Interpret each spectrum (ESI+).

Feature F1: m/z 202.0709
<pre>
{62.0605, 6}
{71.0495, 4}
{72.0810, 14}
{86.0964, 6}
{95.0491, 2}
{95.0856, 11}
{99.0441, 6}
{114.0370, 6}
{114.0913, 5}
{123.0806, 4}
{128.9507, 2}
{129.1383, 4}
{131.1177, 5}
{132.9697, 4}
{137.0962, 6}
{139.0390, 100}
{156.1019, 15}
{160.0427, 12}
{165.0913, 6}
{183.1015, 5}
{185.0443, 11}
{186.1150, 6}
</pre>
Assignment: Assigned ions: 185.0443 C8H9O5+, 139.0390 C7H7O3+, 99.0441 C5H7O2+, 95.0856 C7H11+, 72.0810 C4H10N+, 62.0605 C2H8NO+. The ion is C8H12NO5+. Retention time: 75 s.
Ranked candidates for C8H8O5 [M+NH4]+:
26% 3,4-Dihydroxymandelic acid, O=C(O)C(O)c1ccc(O)c(O)c1
74% none of these

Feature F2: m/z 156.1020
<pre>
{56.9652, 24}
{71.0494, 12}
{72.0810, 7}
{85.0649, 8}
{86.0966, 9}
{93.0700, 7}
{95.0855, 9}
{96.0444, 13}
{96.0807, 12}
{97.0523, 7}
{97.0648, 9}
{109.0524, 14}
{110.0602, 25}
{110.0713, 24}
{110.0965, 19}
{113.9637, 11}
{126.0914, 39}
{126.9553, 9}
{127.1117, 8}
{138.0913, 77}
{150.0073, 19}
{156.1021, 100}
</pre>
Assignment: Fragments: 138.0913 C8H12NO+, 126.0914 C7H12NO+, 110.0965 C7H12N+, 110.0602 C6H8NO+. The ion is C8H14NO2+. Retention time: 77 s.

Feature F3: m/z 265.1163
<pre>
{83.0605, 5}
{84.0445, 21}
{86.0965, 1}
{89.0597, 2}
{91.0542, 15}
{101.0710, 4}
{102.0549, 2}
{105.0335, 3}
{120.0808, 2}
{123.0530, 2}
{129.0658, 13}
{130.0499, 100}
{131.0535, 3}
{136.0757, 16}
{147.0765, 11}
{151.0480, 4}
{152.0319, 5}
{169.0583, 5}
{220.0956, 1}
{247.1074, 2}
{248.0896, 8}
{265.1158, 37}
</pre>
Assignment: The ion is C13H17N2O4+. Likely class: Carboxylic acids and derivatives. Retention time: 87 s.

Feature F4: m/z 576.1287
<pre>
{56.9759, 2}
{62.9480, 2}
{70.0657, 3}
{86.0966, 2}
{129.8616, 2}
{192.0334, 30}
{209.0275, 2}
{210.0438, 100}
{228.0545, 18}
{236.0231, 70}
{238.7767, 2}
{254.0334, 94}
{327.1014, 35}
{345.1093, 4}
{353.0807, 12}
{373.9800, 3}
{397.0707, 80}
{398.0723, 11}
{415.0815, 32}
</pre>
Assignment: No confident match or formula. Retention time: 82 s.

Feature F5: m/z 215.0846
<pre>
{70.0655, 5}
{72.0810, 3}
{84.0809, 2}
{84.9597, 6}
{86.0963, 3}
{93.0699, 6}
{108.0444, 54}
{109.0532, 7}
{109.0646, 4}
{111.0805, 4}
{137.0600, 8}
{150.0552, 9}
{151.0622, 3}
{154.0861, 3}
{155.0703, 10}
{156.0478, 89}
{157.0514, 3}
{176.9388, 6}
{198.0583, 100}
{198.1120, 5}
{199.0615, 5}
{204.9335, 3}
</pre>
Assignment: The ion is C9H15N2O2S+. Retention time: 74 s.

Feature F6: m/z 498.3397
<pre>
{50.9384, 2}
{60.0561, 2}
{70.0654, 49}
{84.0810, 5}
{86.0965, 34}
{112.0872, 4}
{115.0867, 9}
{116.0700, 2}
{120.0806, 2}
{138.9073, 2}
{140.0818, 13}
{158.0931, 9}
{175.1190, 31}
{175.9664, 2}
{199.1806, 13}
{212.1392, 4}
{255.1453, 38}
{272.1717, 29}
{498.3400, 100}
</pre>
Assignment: Assigned ions: 255.1453 C11H19N4O3+, 70.0654 C4H8N+. The ion is C23H44N7O5+. Likely class: Polypeptides. Retention time: 76 s.

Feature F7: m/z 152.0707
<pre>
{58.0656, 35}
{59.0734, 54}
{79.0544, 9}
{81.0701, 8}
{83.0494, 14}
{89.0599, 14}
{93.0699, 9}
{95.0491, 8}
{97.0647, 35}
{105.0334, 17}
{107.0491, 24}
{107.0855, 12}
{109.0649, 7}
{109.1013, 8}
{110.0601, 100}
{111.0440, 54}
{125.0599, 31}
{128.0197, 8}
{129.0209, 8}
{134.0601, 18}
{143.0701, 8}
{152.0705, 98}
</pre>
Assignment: The ion is C8H10NO2+. Retention time: 82 s.

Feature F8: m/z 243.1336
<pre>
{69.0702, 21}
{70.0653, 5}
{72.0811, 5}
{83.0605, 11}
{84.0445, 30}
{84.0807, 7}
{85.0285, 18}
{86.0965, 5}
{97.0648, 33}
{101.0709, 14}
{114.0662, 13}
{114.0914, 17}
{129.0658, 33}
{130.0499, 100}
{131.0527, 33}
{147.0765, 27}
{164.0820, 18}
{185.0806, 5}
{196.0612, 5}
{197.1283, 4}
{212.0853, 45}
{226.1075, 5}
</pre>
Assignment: Ion C11H19N2O4+, likely [M+H]+ of C11H18N2O4; structure open. Likely class: Carboxylic acids and derivatives. Retention time: 76 s.

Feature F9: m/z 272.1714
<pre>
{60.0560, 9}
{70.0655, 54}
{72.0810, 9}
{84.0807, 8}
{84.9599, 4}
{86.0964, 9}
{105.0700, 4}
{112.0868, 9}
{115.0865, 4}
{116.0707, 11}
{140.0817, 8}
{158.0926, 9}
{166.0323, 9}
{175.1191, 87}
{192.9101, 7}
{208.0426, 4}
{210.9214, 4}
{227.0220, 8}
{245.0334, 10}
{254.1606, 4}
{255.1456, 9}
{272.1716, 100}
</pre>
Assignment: Fragment formulas: 175.1191 C6H15N4O2+, 116.0707 C5H10NO2+, 70.0655 C4H8N+. The ion is C11H22N5O3+. Likely class: Carboxylic acids and derivatives. Retention time: 78 s.

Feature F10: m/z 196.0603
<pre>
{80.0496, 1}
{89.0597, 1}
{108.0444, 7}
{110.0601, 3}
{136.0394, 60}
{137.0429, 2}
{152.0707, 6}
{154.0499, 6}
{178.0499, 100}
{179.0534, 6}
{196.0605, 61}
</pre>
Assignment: Assigned ions: 178.0499 C9H8NO3+, 152.0707 C8H10NO2+, 136.0394 C7H6NO2+, 108.0444 C6H6NO+. The ion is C9H10NO4+. Retention time: 86 s.

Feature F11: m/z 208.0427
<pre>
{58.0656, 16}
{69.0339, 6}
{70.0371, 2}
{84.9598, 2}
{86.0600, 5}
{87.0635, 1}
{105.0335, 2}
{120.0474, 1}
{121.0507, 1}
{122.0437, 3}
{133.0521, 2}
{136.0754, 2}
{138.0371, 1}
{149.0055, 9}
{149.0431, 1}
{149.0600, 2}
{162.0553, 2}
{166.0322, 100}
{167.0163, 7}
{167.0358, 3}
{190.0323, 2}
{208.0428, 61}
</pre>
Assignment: Peaks explained: 166.0322 C8H8NOS+, 149.0055 C8H5OS+. The ion is C10H10NO2S+. Retention time: 86 s.

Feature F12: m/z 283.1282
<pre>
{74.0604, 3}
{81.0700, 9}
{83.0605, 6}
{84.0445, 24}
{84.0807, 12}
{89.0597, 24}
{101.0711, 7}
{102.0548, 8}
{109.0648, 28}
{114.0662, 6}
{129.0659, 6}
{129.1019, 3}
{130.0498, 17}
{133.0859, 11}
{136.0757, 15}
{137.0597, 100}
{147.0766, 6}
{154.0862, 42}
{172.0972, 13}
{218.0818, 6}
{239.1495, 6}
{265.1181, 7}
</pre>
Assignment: The ion is C13H19N2O5+. Likely class: Carboxylic acids and derivatives. Retention time: 73 s.

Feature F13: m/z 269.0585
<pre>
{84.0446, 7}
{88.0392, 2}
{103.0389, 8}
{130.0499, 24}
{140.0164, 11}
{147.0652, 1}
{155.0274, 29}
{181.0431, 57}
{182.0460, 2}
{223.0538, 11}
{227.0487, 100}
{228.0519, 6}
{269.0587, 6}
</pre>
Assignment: Main product ions: 227.0487 C9H11N2O3S+, 181.0431 C8H9N2OS+, 155.0274 C6H7N2OS+, 130.0499 C5H8NO3+. Ion C11H13N2O4S+, likely [M+H]+ of C11H12N2O4S; structure open. Likely class: Carboxylic acids and derivatives. Retention time: 88 s.

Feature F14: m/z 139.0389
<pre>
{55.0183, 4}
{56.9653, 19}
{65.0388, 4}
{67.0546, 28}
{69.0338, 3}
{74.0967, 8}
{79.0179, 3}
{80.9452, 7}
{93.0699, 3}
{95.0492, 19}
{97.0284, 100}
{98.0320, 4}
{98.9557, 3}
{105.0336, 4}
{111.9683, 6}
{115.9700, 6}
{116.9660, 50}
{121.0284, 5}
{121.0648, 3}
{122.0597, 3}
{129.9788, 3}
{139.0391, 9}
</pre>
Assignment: Main product ions: 121.0284 C7H5O2+, 97.0284 C5H5O2+, 95.0492 C6H7O+, 67.0546 C5H7+, 65.0388 C5H5+. The ion is C7H7O3+. Retention time: 76 s.

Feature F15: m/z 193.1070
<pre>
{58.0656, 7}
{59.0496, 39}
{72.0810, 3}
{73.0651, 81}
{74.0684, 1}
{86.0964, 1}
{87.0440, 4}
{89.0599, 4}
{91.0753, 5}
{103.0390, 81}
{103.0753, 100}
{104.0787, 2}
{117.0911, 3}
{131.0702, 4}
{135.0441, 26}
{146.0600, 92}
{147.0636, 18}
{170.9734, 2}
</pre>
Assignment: Ion C8H17O5+, likely [M+H]+ of C8H16O5; structure open. Retention time: 84 s.
Ranked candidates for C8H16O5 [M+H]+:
9% 2-[2-(2-Methoxyethoxy)ethoxy]-1,3-dioxolane, COCCOCCOC1OCCO1
4% 2-(2-ethoxyethoxy)ethyl methyl carbonate, CCOCCOCCOC(=O)OC
3% 2-[2-(2-methoxyethoxy)ethoxy]ethyl formate, COCCOCCOCCOC=O
84% none of these

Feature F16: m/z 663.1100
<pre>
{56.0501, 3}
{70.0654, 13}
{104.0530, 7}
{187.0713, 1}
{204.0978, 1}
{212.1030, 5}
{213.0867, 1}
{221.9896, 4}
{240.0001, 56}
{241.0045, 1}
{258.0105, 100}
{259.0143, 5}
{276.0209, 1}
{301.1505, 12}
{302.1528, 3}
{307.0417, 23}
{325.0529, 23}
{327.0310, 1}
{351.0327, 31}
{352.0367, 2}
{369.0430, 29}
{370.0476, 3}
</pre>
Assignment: No annotation. Retention time: 86 s.

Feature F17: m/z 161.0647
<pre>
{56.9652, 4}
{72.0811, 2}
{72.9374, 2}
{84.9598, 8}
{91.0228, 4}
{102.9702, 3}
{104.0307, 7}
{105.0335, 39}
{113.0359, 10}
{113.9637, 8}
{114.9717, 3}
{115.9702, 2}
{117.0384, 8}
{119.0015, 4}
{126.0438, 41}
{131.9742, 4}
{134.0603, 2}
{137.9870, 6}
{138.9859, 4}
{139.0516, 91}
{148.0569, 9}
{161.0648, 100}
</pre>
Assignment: Unassigned. Retention time: 83 s.

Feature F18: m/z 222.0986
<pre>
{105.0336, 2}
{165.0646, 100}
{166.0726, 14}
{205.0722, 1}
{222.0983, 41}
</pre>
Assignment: Ion C9H12N5O2+, likely [M+H]+ of C9H11N5O2; structure open. Likely class: Pteridines and derivatives. Retention time: 77 s.
Ranked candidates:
30% Isosepiapterin, CCC(=O)C1=Nc2c([nH]c(N)nc2=O)NC1 as [M+H]+
4% Dihydrobiopterin, CC(O)C(O)C1=Nc2c([nH]c(N)nc2=O)NC1 as [M+H-H2O]+
66% none of these

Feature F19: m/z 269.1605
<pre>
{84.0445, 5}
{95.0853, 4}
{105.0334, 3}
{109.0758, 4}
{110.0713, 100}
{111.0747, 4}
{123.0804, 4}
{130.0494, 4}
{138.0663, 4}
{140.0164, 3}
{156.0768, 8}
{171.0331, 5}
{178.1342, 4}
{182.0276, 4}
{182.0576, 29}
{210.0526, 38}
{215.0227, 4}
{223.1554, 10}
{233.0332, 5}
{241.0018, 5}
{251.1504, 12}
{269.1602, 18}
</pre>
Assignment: Ion C12H21N4O3+, likely [M+H]+ of C12H20N4O3; structure open. Likely class: Carboxylic acids and derivatives. Retention time: 78 s.

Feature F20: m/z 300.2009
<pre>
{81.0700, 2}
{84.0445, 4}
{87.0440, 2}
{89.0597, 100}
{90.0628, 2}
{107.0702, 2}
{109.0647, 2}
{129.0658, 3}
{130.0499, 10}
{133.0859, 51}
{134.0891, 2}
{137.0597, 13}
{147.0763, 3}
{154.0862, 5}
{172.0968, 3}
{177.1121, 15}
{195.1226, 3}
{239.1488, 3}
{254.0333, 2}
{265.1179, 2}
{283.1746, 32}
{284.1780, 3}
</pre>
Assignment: Hexaethylene glycol, OCCOCCOCCOCCOCCOCCO or a close isomer (C12H26O7, [M+NH4]+). Likely class: Organooxygen compounds. Retention time: 78 s.
Ranked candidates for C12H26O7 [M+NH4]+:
46% Hexaethylene glycol, OCCOCCOCCOCCOCCOCCO
54% none of these

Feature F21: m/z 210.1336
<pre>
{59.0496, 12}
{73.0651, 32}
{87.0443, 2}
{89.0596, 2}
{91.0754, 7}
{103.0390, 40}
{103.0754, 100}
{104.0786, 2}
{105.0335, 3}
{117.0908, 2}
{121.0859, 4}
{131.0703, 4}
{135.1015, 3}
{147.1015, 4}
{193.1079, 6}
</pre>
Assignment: Fragments: 103.0754 C5H11O2+, 103.0390 C4H7O3+, 73.0651 C4H9O+, 59.0496 C3H7O+. The ion is C8H20NO5+. Likely class: Carboxylic acids and derivatives. Retention time: 81 s.

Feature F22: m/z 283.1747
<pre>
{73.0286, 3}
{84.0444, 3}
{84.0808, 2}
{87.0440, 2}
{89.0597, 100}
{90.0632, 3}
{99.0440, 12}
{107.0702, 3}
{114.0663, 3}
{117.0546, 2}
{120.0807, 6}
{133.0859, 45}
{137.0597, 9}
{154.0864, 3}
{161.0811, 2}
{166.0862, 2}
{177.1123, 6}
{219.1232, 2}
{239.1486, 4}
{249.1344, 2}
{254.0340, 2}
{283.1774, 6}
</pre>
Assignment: Peaks explained: 177.1123 C8H17O4+, 133.0859 C6H13O3+, 89.0597 C4H9O2+. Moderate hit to Hexaethylene glycol, OCCOCCOCCOCCOCCOCCO; C12H26O7 as [M+H]+. The formula is firmer than the structure. Compound class: Organic oxygen compounds > Organooxygen compounds. May be an in-source fragment of F20. Retention time: 78 s.

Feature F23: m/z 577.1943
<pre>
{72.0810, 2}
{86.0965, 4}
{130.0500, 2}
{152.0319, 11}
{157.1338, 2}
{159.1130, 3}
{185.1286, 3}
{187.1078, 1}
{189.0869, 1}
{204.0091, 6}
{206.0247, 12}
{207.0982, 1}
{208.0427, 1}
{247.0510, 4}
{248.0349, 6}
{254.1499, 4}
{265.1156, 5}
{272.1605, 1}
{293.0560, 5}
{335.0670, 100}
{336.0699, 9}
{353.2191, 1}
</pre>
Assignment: Unknown. Retention time: 88 s.

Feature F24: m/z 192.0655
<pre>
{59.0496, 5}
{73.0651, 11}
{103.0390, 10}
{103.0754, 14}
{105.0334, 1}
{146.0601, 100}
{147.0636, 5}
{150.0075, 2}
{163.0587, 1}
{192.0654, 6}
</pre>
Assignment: Ion C10H10NO3+, likely [M+H]+ of C10H9NO3; structure open. Retention time: 82 s.
Ranked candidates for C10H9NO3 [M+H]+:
30% 5-hydroxyindole-3-acetic acid, O=C(O)Cc1c[nH]c2ccc(O)cc12
3% 1-methyl-3-oxo-2H-isoindole-1-carboxylic acid, CC1(C(=O)O)NC(=O)c2ccccc21
67% none of these

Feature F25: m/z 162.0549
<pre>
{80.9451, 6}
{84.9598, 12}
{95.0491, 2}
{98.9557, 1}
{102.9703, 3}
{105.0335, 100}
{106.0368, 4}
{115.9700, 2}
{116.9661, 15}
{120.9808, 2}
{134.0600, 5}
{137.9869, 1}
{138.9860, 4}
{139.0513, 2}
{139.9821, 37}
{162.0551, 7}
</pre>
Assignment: The ion is C9H8NO2+. Retention time: 79 s.
Ranked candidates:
44% Hippuric acid, O=C(O)CNC(=O)c1ccccc1 as [M+H-H2O]+
6% 2-phenyloxazol-5(4H)-one, O=C1CN=C(c2ccccc2)O1 as [M+H]+
50% none of these

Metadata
Species: Homo sapiens
Instrument: Q Exactive
Preparation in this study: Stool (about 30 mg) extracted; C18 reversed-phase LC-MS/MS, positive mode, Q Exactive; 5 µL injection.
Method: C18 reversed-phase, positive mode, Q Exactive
Material: feces
Clinical group: inflammatory bowel disease
Study: SEED - Hyperbaric
Tags: stool
